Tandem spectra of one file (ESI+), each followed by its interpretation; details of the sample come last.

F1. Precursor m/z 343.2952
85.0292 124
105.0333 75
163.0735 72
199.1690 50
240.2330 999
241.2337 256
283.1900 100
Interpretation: The ion is C19H39N2O3+. Eluted at 320 s.
Peaks:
- 85.0292 = C4H5O2+
- 105.0333 = C7H5O+
- 199.1690 = C12H23O2+ loss of C7H16N2O
- 240.2330 = C15H30NO+ loss of C4H9NO2

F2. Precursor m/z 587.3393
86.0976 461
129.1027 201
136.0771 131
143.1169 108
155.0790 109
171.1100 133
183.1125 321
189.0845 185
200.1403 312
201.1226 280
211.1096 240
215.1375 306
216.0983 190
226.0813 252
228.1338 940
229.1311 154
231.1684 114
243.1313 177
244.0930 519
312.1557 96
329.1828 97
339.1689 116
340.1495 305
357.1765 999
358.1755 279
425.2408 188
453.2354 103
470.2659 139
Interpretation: C26H47N6O9+; most likely C26H46N6O9 as [M+H]+. No structure assigned. Eluted at 202 s.
Peaks:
- 129.1027 = C6H13N2O+
- 183.1125 = C9H15N2O2+
- 201.1226 = C9H17N2O3+
- 211.1096 = C13H13N3+•
- 216.0983 = C8H14N3O4+
- 228.1338 = C10H18N3O3+
- 244.0930 = C9H14N3O5+
- 312.1557 = C14H22N3O5+
- 329.1828 = C14H25N4O5+
- 340.1495 = C15H22N3O6+
- 357.1765 = C15H25N4O6+
- 453.2354 = C21H33N4O7+ loss of C5H14N2O2

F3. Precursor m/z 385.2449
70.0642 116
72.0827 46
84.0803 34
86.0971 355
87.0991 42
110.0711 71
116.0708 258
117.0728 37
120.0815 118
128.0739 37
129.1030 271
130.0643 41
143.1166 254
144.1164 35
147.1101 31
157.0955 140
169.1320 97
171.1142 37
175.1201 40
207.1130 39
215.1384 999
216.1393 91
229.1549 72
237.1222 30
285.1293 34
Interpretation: C18H33N4O5+; most likely C18H32N4O5 as [M+H]+. No structure assigned. Eluted at 195 s.
Peaks:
- 70.0642 = C4H8N+
- 86.0971 = C5H12N+
- 110.0711 = C5H8N3+
- 116.0708 = C5H10NO2+
- 120.0815 = C8H10N+
- 129.1030 = C6H13N2O+
- 130.0643 = C9H8N+
- 215.1384 = C10H19N2O3+ loss of C8H14N2O2
- 229.1549 = C11H21N2O3+ loss of C7H12N2O2
Possible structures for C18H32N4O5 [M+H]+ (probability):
- 9% CC(C)CC(NC(=O)CN)C(=O)N1CCCC1C(=O)NC(C(=O)O)C(C)C (in silico)
- 8% CCC(C)C(NC(=O)CN)C(=O)N1CCCC1C(=O)NC(C(=O)O)C(C)C (in silico)
- 83% something else

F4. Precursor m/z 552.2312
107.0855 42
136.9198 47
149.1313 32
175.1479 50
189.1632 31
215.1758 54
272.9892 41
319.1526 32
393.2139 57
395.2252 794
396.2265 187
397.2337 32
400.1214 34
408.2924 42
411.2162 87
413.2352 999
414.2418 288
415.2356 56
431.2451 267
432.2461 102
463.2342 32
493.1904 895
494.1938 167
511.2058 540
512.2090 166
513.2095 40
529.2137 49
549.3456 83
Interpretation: No annotation. Eluted at 300 s.

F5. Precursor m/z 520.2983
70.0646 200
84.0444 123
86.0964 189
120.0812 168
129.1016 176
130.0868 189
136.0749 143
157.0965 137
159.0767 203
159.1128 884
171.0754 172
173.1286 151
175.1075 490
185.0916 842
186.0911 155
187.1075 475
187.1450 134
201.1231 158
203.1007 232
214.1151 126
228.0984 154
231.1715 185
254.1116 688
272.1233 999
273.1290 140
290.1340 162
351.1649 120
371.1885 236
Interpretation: C22H42N5O9+; most likely C22H41N5O9 as [M+H]+. No structure assigned. Eluted at 182 s.
Peaks:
- 70.0646 = C4H8N+
- 84.0444 = C4H6NO+
- 86.0964 = C5H12N+
- 120.0812 = C8H10N+
- 129.1016 = C6H13N2O+
- 130.0868 = C6H12NO2+
- 136.0749 = C8H10NO+
- 157.0965 = C7H13N2O2+
- 159.0767 = C6H11N2O3+
- 159.1128 = C7H15N2O2+
- 171.0754 = C5H9N5O2+•
- 173.1286 = C8H17N2O2+
- 175.1075 = C7H15N2O3+
- 185.0916 = C8H13N2O3+
- 186.0911 = C12H12NO+
- 187.1075 = C8H15N2O3+
- 187.1450 = C9H19N2O2+
- 201.1231 = C9H17N2O3+
- 228.0984 = C9H14N3O4+
- 272.1233 = C11H18N3O5+
- 290.1340 = C11H20N3O6+
- 351.1649 = C15H27O9+ loss of C7H15N5

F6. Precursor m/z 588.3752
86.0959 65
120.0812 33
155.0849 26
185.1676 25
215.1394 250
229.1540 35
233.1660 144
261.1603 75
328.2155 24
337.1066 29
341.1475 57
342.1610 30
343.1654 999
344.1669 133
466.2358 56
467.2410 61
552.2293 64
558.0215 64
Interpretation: C31H50N5O6+; most likely C31H49N5O6 as [M+H]+. No structure assigned. Eluted at 260 s.
Peaks:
- 86.0959 = C5H12N+
- 215.1394 = C10H19N2O3+
- 261.1603 = C15H21N2O2+
- 343.1654 = C19H23N2O4+
Possible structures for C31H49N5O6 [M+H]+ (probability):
- 7% CCC(C)C(NC(=O)C(N)Cc1ccccc1)C(=O)NC(C(=O)N1CCCC1C(=O)NC(C(=O)O)C(C)C)C(C)CC (in silico)
- 5% CC(C)CC(NC(=O)C(N)Cc1ccccc1)C(=O)NC(CC(C)C)C(=O)N1CCCC1C(=O)NC(C(=O)O)C(C)C (in silico)
- 88% something else

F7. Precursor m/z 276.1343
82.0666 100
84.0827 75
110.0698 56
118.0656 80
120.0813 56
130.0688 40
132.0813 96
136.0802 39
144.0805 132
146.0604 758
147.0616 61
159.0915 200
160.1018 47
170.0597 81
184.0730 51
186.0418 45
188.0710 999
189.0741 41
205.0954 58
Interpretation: C14H18N3O3+; most likely C14H17N3O3 as [M+H]+. No structure assigned. Eluted at 147 s.
Peaks:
- 118.0656 = C8H8N+ loss of C6H10N2O3
- 120.0813 = C8H10N+ loss of C6H8N2O3
- 132.0813 = C9H10N+ loss of C5H8N2O3
- 144.0805 = C10H10N+ loss of C4H8N2O3
- 146.0604 = C9H8NO+ loss of C5H10N2O2
- 159.0915 = C10H11N2+ loss of C4H7NO3
- 170.0597 = C11H8NO+ loss of C3H10N2O2
- 188.0710 = C11H10NO2+ loss of C3H8N2O
Possible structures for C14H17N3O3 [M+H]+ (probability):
- 53% Alanyl-tryptophan, CC(N)C(=O)NC(Cc1c[nH]c2ccccc12)C(=O)O
- 47% something else

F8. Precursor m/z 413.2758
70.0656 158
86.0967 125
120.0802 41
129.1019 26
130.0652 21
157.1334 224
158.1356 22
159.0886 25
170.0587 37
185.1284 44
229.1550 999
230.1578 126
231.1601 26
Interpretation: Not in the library, but it fragments like diprotin A (CCC(C)C(N)C(=O)N1CCCC1C(=O)NC(C(=O)O)C(C)CC) offset by +71.0371 = +C3H5NO. Formula C20H36N4O5, [M+H]+. The formula is firmer than the structure. Eluted at 210 s.
Peaks:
- 70.0656 = C4H8N+
- 86.0967 = C5H12N+
- 129.1019 = C6H13N2O+
- 157.1334 = C8H17N2O+
- 229.1550 = C11H21N2O3+ loss of C9H16N2O2

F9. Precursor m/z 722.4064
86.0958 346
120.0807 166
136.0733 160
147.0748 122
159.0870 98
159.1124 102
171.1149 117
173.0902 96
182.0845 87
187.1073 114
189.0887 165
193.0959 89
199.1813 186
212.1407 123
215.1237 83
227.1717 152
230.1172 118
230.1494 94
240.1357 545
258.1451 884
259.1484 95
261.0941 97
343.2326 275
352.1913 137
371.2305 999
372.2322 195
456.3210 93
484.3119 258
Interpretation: C34H56N7O10+; most likely C34H55N7O10 as [M+H]+. No structure assigned. Eluted at 229 s.
Peaks:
- 86.0958 = C5H12N+
- 120.0807 = C8H10N+
- 159.0870 = C5H11N4O2+
- 159.1124 = C7H15N2O2+
- 187.1073 = C8H15N2O3+
- 189.0887 = C8H9N6+
- 199.1813 = C11H23N2O+
- 230.1172 = C14H16NO2+
- 230.1494 = C10H20N3O3+
- 240.1357 = C13H20O4+•
- 258.1451 = C11H20N3O4+
- 261.0941 = C7H13N6O5+
- 343.2326 = C14H29N7O3+•
- 352.1913 = C22H26NO3+

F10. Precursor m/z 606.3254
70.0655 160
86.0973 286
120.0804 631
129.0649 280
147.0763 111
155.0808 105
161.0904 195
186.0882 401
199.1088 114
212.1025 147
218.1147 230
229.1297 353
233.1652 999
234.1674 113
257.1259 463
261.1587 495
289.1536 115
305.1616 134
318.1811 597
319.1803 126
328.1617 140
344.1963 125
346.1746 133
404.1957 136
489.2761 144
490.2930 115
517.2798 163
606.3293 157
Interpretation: C28H44N7O8+; most likely C28H43N7O8 as [M+H]+. No structure assigned. Likely class: Polypeptides. Eluted at 185 s.
Peaks:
- 70.0655 = C4H8N+
- 86.0973 = C5H12N+
- 120.0804 = C8H10N+
- 147.0763 = C5H11N2O3+
- 155.0808 = C7H11N2O2+
- 186.0882 = C7H12N3O3+
- 212.1025 = C9H14N3O3+
- 218.1147 = C9H12N7+
- 229.1297 = C9H17N4O3+
- 233.1652 = C14H21N2O+
- 257.1259 = C12H19NO5+•
- 261.1587 = C13H19N5O+•
- 289.1536 = C14H19N5O2+•
- 305.1616 = C15H21N4O3+
- 318.1811 = C17H24N3O3+
- 319.1803 = C21H23N2O+
- 328.1617 = C13H22N5O5+
- 344.1963 = C19H26N3O3+
- 404.1957 = C21H28N2O6+•
- 606.3293 = C28H44N7O8+ precursor

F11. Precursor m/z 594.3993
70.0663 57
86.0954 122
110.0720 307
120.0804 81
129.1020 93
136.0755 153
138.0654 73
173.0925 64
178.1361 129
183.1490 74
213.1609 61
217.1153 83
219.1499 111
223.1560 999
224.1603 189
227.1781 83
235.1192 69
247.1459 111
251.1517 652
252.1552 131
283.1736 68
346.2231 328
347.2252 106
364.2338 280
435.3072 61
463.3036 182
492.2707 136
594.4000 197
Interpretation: C29H52N7O6+; most likely C29H51N7O6 as [M+H]+. No structure assigned. Eluted at 215 s.
Peaks:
- 110.0720 = C5H8N3+
- 120.0804 = C8H10N+
- 129.1020 = C6H13N2O+
- 136.0755 = C8H10NO+
- 138.0654 = C6H8N3O+
- 173.0925 = C7H13N2O3+
- 178.1361 = C12H18O+•
- 183.1490 = C10H19N2O+
- 219.1499 = C13H19N2O+
- 223.1560 = C11H19N4O+
- 235.1192 = C11H15N4O2+
- 251.1517 = C14H21NO3+•
- 364.2338 = C18H30N5O3+
- 435.3072 = C22H39N6O3+ loss of C7H13NO3
- 463.3036 = C23H39N6O4+ loss of C6H13NO2
- 492.2707 = C23H36N6O6+•
- 594.4000 = C29H52N7O6+ precursor

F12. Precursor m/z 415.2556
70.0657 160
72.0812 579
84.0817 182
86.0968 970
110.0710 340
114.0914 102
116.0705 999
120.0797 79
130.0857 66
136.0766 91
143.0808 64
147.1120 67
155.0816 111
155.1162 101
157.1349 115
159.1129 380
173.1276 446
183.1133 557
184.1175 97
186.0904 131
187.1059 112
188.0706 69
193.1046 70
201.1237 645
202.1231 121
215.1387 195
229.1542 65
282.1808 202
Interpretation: C19H35N4O6+; most likely C19H34N4O6 as [M+H]+. No structure assigned. Eluted at 174 s.
Peaks:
- 70.0657 = C4H8N+
- 72.0812 = C4H10N+
- 84.0817 = C5H10N+
- 86.0968 = C5H12N+
- 110.0710 = C5H8N3+
- 114.0914 = C6H12NO+
- 116.0705 = C5H10NO2+
- 130.0857 = C6H12NO2+
- 136.0766 = C8H10NO+
- 143.0808 = C6H11N2O2+
- 147.1120 = C6H15N2O2+
- 155.0816 = C7H11N2O2+
- 159.1129 = C7H15N2O2+
- 173.1276 = C8H17N2O2+
- 183.1133 = C9H15N2O2+
- 188.0706 = C11H10NO2+
- 201.1237 = C9H17N2O3+
- 202.1231 = C13H16NO+
- 215.1387 = C10H19N2O3+
- 229.1542 = C11H21N2O3+ loss of C8H14N2O3
- 282.1808 = C14H24N3O3+ loss of C5H11NO3
Possible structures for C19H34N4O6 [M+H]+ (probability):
- 9% CC(C)CC(N)C(=O)NC(CO)C(=O)NC(C(=O)N1CCCC1C(=O)O)C(C)C (in silico)
- 5% CCC(C)C(N)C(=O)NC(CO)C(=O)NC(C(=O)N1CCCC1C(=O)O)C(C)C (in silico)
- 86% something else

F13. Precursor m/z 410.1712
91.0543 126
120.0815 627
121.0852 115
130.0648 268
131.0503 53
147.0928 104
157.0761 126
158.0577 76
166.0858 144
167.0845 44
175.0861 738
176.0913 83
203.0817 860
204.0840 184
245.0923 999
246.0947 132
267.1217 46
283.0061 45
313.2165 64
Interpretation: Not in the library, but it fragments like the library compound (O=C(CCN1C(=O)C2Cc3ccccc3CN2C1=O)NC(Cc1ccccc1)C(=O)O) offset by -12.0000 = -C. Ion C22H24N3O5+, neutral C22H23N3O5. The scaffold is a hypothesis. Eluted at 246 s.
Peaks:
- 91.0543 = C7H7+
- 120.0815 = C8H10N+
- 130.0648 = C9H8N+
- 175.0861 = C10H11N2O+
- 203.0817 = C11H11N2O2+
- 245.0923 = C13H13N2O3+ loss of C9H11NO2

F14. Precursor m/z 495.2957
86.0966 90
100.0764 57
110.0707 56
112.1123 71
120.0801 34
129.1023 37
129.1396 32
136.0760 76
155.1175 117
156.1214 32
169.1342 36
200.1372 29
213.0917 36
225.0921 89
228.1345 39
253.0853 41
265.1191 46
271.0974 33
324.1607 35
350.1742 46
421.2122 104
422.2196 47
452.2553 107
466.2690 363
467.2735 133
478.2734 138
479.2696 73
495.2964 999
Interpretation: C28H39N4O4+; most likely C28H38N4O4 as [M+H]+. No structure assigned. Eluted at 182 s.
Peaks:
- 86.0966 = C5H12N+
- 100.0764 = C5H10NO+
- 110.0707 = C5H8N3+
- 112.1123 = C7H14N+
- 120.0801 = C8H10N+
- 129.1023 = C6H13N2O+
- 129.1396 = C7H17N2+
- 136.0760 = C8H10NO+
- 155.1175 = C8H15N2O+
- 169.1342 = C9H17N2O+
- 213.0917 = C14H13O2+
- 228.1345 = C10H18N3O3+
- 253.0853 = C16H13O3+
- 265.1191 = C13H17N2O4+
- 350.1742 = C22H24NO3+ loss of C6H15N3O
- 421.2122 = C25H29N2O4+ loss of C3H10N2
- 422.2196 = C25H30N2O4+•
- 452.2553 = C26H34N3O4+ loss of C2H5N
- 466.2690 = C27H36N3O4+ loss of CH3N
- 495.2964 = C28H39N4O4+ precursor
Possible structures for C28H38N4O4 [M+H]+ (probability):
- 14% O=C1CC2NCCCNCCCCN(CCCN1)C(=O)CCc1ccc(O)c(c1)Oc1ccc2cc1 (in silico)
- 3% O=C1CC2NCCCNCCCCN(CCCN1)C(=O)C(Cc1ccc(O)cc1)c1cc2ccc1O (in silico)
- 83% something else

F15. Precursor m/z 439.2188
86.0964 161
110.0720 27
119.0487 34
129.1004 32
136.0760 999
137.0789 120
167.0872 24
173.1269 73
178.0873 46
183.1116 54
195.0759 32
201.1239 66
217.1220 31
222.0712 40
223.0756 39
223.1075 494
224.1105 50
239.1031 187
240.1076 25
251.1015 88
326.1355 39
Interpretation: C20H31N4O7+; most likely C20H30N4O7 as [M+H]+. No structure assigned. Eluted at 145 s.
Peaks:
- 86.0964 = C5H12N+
- 136.0760 = C8H10NO+
- 201.1239 = C9H17N2O3+
- 222.0712 = C6H12N3O6+
- 223.1075 = C11H15N2O3+
- 239.1031 = C11H15N2O4+
Possible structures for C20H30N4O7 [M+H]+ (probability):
- 11% CC(C)CC(N)C(=O)NC(CO)C(=O)NC(Cc1ccc(O)cc1)C(=O)NCC(=O)O (in silico)
- 6% CCC(C)C(N)C(=O)NC(CO)C(=O)NC(Cc1ccc(O)cc1)C(=O)NCC(=O)O (in silico)
- 83% something else

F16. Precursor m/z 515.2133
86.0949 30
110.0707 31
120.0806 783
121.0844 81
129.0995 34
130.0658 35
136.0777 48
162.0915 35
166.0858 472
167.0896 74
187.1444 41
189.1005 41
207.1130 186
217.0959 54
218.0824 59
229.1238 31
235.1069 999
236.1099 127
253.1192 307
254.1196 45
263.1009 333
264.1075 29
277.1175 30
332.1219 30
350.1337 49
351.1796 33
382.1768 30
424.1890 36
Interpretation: C25H31N4O8+; most likely C25H30N4O8 as [M+H]+. No structure assigned. Eluted at 218 s.
Peaks:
- 120.0806 = C8H10N+
- 166.0858 = C9H12NO2+
- 187.1444 = C9H19N2O2+
- 207.1130 = C11H15N2O2+
- 235.1069 = C12H15N2O3+
- 253.1192 = C12H17N2O4+
- 350.1337 = C16H20N3O6+ loss of C9H11NO2
Possible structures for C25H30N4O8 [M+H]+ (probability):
- 17% NC(CC(=O)O)C(=O)NC(Cc1ccccc1)C(=O)NC(CO)C(=O)NC(Cc1ccccc1)C(=O)O (in silico)
- 5% NC(Cc1ccccc1)C(=O)NC(CC(=O)O)C(=O)NC(CO)C(=O)NC(Cc1ccccc1)C(=O)O (in silico)
- 78% something else

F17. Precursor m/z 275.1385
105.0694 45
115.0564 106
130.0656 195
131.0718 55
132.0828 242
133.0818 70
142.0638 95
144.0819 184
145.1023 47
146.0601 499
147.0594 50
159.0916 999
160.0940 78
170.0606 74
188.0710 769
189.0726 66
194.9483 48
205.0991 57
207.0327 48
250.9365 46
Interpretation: Putatively C4:0 N-Acyl Tryptophan (C15H18N2O3, [M+H]+): CCCC(=O)NC(Cc1c[nH]c2ccccc12)C(=O)O. Eluted at 248 s.
Peaks:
- 130.0656 = C9H8N+ indolylmethyl (quinolinium)
- 146.0601 = C9H8NO+ loss of C6H11NO2
- 159.0916 = C10H11N2+ tryptophan immonium
- 170.0606 = C11H8NO+ loss of C4H11NO2
- 188.0710 = C11H10NO2+ from *C(Cc1c[nH]c2ccccc12)C(=O)O

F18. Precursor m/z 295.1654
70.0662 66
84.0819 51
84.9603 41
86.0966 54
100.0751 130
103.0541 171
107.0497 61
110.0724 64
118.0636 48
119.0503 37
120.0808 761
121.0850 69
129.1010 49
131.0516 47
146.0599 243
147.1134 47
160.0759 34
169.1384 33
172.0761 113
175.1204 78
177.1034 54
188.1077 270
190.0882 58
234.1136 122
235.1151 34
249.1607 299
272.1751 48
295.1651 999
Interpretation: The ion is C15H23N2O4+. Eluted at 154 s.
Peaks:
- 86.0966 = C5H12N+
- 100.0751 = C5H10NO+ loss of C10H13NO3
- 103.0541 = C8H7+ loss of C7H16N2O4
- 107.0497 = C7H7O+ loss of C8H16N2O3
- 120.0808 = C8H10N+ loss of C7H13NO4
- 146.0599 = C9H8NO+ loss of C6H15NO3
- 147.1134 = C6H15N2O2+ loss of C9H8O2
- 160.0759 = C10H10NO+ loss of C5H13NO3
- 188.1077 = C12H14NO+ loss of C3H9NO3
- 249.1607 = C14H21N2O2+ loss of CH2O2
- 295.1651 = C15H23N2O4+ precursor
Possible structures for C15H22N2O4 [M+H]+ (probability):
- 11% NCCCCC(NC(Cc1ccccc1)C(=O)O)C(=O)O
- 6% 2-(6-aminohexanoylamino)-3-(4-hydroxyphenyl)propanoic acid, NCCCCCC(=O)NC(Cc1ccc(O)cc1)C(=O)O
- 83% something else

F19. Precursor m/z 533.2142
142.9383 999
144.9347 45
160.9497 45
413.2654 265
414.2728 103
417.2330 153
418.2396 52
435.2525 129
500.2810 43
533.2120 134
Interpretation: Not annotated. Eluted at 294 s.

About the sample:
Sample origin: Acinonyx jubatus
Instrument: maXis
Study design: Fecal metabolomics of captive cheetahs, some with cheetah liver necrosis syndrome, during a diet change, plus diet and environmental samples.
Health: healthy
Time: day 1 of diet change
Material: feces
Data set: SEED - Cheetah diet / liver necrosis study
Tags: cheetah, liver, diet, food, fecal
Repository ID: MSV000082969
